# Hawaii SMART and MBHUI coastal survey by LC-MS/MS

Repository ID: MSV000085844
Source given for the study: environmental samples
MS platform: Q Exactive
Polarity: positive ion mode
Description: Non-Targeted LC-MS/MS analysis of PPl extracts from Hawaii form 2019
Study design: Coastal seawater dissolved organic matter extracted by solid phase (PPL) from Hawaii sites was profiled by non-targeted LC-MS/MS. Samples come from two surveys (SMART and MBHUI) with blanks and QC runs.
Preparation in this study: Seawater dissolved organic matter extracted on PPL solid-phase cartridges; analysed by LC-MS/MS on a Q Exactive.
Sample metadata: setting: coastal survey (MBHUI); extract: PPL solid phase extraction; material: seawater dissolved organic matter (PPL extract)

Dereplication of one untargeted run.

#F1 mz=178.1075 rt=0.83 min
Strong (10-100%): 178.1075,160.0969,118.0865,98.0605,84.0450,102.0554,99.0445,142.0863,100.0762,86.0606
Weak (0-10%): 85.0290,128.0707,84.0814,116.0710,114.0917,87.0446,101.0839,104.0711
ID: C7H16NO4+; most likely C7H15NO4 as [M+H]+. No structure assigned. Confidence 0.90.
Annotated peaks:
- 84.0450 C4H6NO+ loss of C3H10O3
- 84.0814 C5H10N+ loss of C2H6O4
- 85.0290 C4H5O2+ loss of C3H11NO2
- 86.0606 C4H8NO+ loss of C3H8O3
- 87.0446 C4H7O2+ loss of C3H9NO2
- 98.0605 C5H8NO+ loss of C2H8O3
- 99.0445 C5H7O2+ loss of C2H9NO2
- 100.0762 C5H10NO+ loss of C2H6O3
- 102.0554 C4H8NO2+ loss of C3H8O2
- 104.0711 C4H10NO2+ loss of C3H6O2
- 114.0917 C6H12NO+ loss of CH2O2 + H2O
- 116.0710 C5H10NO2+ loss of C2H6O2
- 118.0865 C5H12NO2+ loss of C2H4O2
- 128.0707 C6H10NO2+ loss of CH6O2
- 142.0863 C7H12NO2+ loss of 2 H2O
- 160.0969 C7H14NO3+ loss of H2O
- 178.1075 C7H16NO4+ precursor

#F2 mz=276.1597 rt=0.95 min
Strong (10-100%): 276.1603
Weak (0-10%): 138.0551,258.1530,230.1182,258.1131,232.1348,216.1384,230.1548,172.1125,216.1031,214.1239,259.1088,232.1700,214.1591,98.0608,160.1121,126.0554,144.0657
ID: The ion is C16H22NO3+. Confidence 1.00.
Possible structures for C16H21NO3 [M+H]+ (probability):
- O=C1CC2=C(CCCN3CCC4=CCC(O)CC423)CO1 0.11
- Annotine, CC12CC34C5CCCN3CC=CC4(O)C1CC5OC2=O 0.07
- Annotinine, CC1CC23C4CCCN2CC2OC2C13C1CC4OC1=O 0.05
- something else 0.77
Annotated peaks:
- 98.0608 C5H8NO+ loss of C11H14O2
- 126.0554 C6H8NO2+ loss of C10H14O
- 138.0551 C7H8NO2+ loss of C9H14O
- 144.0657 C6H10NO3+ loss of C10H12
- 160.1121 C11H14N+ loss of C5H8O3
- 172.1125 C12H14N+ loss of C4H8O3
- 214.1239 C14H16NO+ loss of C2H6O2
- 214.1591 C15H20N+ loss of CH2O3
- 216.1031 C13H14NO2+ loss of C3H8O
- 216.1384 C14H18NO+ loss of C2H4O2
- 230.1182 C14H16NO2+ loss of C2H6O
- 230.1548 C15H20NO+ loss of CH2O2
- 232.1348 C14H18NO2+ loss of C2H4O
- 232.1700 C15H22NO+ loss of CO2
- 276.1603 C16H22NO3+ precursor

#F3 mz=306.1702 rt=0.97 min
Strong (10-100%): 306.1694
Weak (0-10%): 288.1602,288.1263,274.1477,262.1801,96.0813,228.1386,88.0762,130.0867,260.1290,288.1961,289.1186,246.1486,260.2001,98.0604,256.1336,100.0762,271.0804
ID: The ion is C17H24NO4+. Confidence 0.95.
Annotated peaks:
- 88.0762 C4H10NO+
- 96.0813 C6H10N+
- 98.0604 C5H8NO+
- 100.0762 C5H10NO+
- 130.0867 C6H12NO2+ loss of C11H12O2
- 228.1386 C15H18NO+ loss of C2H6O3
- 256.1336 C16H18NO2+ loss of CH6O2
- 260.1290 C15H18NO3+ loss of C2H6O
- 262.1801 C16H24NO2+ loss of CO2
- 288.1602 C17H22NO3+ loss of H2O
- 306.1694 C17H24NO4+ precursor

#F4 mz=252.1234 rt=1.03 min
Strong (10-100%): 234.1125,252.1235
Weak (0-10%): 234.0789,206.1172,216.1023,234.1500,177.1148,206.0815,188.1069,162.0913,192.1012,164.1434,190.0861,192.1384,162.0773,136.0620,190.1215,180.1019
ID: C13H18NO4+; most likely C13H17NO4 as [M+H]+. No structure assigned. Confidence 0.90.
Annotated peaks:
- 162.0913 C10H12NO+ loss of C3H6O3
- 188.1069 C12H14NO+ loss of CH2O2 + H2O
- 206.0815 C11H12NO3+ loss of C2H6O
- 216.1023 C13H14NO2+ loss of 2 H2O
- 234.1125 C13H16NO3+ loss of H2O
- 252.1235 C13H18NO4+ precursor

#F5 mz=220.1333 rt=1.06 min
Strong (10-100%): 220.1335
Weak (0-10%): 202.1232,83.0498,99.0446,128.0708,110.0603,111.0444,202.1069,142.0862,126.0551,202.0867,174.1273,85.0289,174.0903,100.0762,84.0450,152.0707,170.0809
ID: The ion is C13H18NO2+. Confidence 0.97.
Annotated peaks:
- 83.0498 C5H7O+ loss of C8H11NO
- 84.0450 C4H6NO+ loss of C9H12O
- 85.0289 C4H5O2+ loss of C9H13N
- 99.0446 C5H7O2+ loss of C8H11N
- 100.0762 C5H10NO+ loss of C8H8O
- 110.0603 C6H8NO+ loss of C7H10O
- 111.0444 C6H7O2+ loss of C7H11N
- 126.0551 C6H8NO2+ loss of C7H10
- 128.0708 C6H10NO2+ loss of C7H8
- 142.0862 C7H12NO2+ loss of C6H6
- 152.0707 C8H10NO2+ loss of C5H8
- 174.1273 C12H16N+ loss of CH2O2
- 202.1232 C13H16NO+ loss of H2O
- 220.1335 C13H18NO2+ precursor

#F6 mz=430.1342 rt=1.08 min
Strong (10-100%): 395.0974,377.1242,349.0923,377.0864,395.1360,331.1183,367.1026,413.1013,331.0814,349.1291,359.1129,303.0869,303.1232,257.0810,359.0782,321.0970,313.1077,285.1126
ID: C18H24NO11+; most likely C18H20O11 as [M+NH4]+. No structure assigned. Confidence 0.95.
Annotated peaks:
- 257.0810 C15H13O4+ loss of C3H11NO7
- 285.1126 C17H17O4+ loss of CH7NO7
- 303.0869 C16H15O6+ loss of C2H9NO5
- 303.1232 C17H19O5+ loss of CH5NO6
- 321.0970 C16H17O7+ loss of C2H7NO4
- 331.0814 C17H15O7+ loss of CH9NO4
- 349.0923 C17H17O8+ loss of CH7NO3
- 359.0782 C18H15O8+ loss of H9NO3
- 367.1026 C17H19O9+ loss of CH5NO2
- 395.0974 C18H19O10+ loss of H2O + NH3

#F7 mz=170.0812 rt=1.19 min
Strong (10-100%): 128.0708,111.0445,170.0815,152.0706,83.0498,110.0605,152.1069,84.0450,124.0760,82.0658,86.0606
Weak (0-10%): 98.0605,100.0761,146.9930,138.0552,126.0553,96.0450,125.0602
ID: The ion is C8H12NO3+. Confidence 1.00.
Annotated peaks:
- 82.0658 C5H8N+ loss of C3H4O3
- 83.0498 C5H7O+ loss of C3H5NO2
- 84.0450 C4H6NO+ loss of C4H6O2
- 86.0606 C4H8NO+ loss of C4H4O2
- 96.0450 C5H6NO+ loss of C3H6O2
- 98.0605 C5H8NO+ loss of C3H4O2
- 100.0761 C5H10NO+ loss of C3H2O2
- 110.0605 C6H8NO+ loss of C2H4O2
- 111.0445 C6H7O2+ loss of C2H5NO
- 124.0760 C7H10NO+ loss of CH2O2
- 125.0602 C7H9O2+ loss of CH3NO
- 126.0553 C6H8NO2+ loss of C2H4O
- 128.0708 C6H10NO2+ loss of C2H2O
- 138.0552 C7H8NO2+ loss of CH4O
- 152.0706 C8H10NO2+ loss of H2O
- 170.0815 C8H12NO3+ precursor

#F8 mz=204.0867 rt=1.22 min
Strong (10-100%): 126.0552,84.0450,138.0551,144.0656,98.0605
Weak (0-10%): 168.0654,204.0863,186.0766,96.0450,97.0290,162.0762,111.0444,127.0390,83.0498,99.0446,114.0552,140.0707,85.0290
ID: The ion is C8H14NO5+. Confidence 1.00.
Annotated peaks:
- 83.0498 C5H7O+ loss of C3H7NO4
- 84.0450 C4H6NO+ loss of C4H8O4
- 96.0450 C5H6NO+ loss of C3H8O4
- 97.0290 C5H5O2+ loss of C3H9NO3
- 98.0605 C5H8NO+ loss of C3H6O4
- 99.0446 C5H7O2+ loss of C3H7NO3
- 111.0444 C6H7O2+ loss of C2H7NO3
- 114.0552 C5H8NO2+ loss of C3H6O3
- 126.0552 C6H8NO2+ loss of C2H6O3
- 127.0390 C6H7O3+ loss of C2H7NO2
- 138.0551 C7H8NO2+ loss of CH6O3
- 144.0656 C6H10NO3+ loss of C2H4O2
- 162.0762 C6H12NO4+ loss of C2H2O
- 168.0654 C8H10NO3+ loss of 2 H2O
- 186.0766 C8H12NO4+ loss of H2O
- 204.0863 C8H14NO5+ precursor

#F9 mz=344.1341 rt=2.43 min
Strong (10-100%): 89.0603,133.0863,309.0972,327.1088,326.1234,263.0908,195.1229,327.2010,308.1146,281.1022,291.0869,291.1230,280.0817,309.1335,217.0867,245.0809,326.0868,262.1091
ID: The ion is C15H22NO8+. Confidence 1.00.
Annotated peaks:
- 89.0603 C4H9O2+
- 133.0863 C6H13O3+
- 217.0867 C13H13O3+ loss of C2H9NO5
- 245.0809 C14H13O4+ loss of CH9NO4
- 262.1091 C14H16NO4+ loss of CH6O4
- 280.0817 C13H14NO6+ loss of C2H8O2
- 281.1022 C14H17O6+ loss of CH5NO2
- 291.0869 C15H15O6+ loss of 2 H2O + NH3
- 308.1146 C15H18NO6+ loss of 2 H2O
- 309.0972 C15H17O7+ loss of H2O + NH3
- 327.1088 C15H19O8+ loss of NH3

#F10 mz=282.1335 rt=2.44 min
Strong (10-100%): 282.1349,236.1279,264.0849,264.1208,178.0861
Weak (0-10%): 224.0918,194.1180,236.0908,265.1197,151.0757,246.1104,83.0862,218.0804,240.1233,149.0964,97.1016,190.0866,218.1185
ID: C14H20NO5+; most likely C14H19NO5 as [M+H]+. No structure assigned. Confidence 0.92.
Annotated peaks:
- 83.0862 C6H11+ loss of C8H9NO5
- 97.1016 C7H13+ loss of C7H7NO5
- 149.0964 C10H13O+ loss of C4H7NO4
- 151.0757 C9H11O2+ loss of C5H9NO3
- 178.0861 C10H12NO2+ loss of C4H8O3
- 190.0866 C11H12NO2+ loss of C3H8O3
- 194.1180 C11H16NO2+ loss of C3H4O3
- 218.1185 C13H16NO2+ loss of CH2O2 + H2O
- 224.0918 C11H14NO4+ loss of C3H6O
- 236.1279 C13H18NO3+ loss of CH2O2
- 240.1233 C12H18NO4+ loss of C2H2O
- 282.1349 C14H20NO5+ precursor

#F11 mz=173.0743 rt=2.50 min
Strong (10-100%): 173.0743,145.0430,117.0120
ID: C7H13N2OS+; most likely C7H12N2OS as [M+H]+. No structure assigned. Confidence 0.95.
Annotated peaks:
- 117.0120 C3H5N2OS+ loss of C4H8
- 145.0430 C5H9N2OS+ loss of C2H4
- 173.0743 C7H13N2OS+ precursor

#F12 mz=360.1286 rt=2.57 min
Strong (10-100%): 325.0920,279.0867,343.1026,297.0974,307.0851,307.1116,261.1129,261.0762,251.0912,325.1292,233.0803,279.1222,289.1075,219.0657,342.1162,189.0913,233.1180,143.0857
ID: C15H22NO9+; most likely C15H18O9 as [M+NH4]+. No structure assigned. Confidence 0.96.
Annotated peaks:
- 143.0857 C11H11+
- 189.0913 C12H13O2+ loss of C3H9NO7
- 219.0657 C12H11O4+ loss of C3H11NO5
- 233.1180 C14H17O3+ loss of CH5NO6
- 261.0762 C14H13O5+ loss of CH9NO4
- 279.0867 C14H15O6+ loss of CH7NO3
- 297.0974 C14H17O7+ loss of CH5NO2
- 325.0920 C15H17O8+ loss of H2O + NH3
- 343.1026 C15H19O9+ loss of NH3
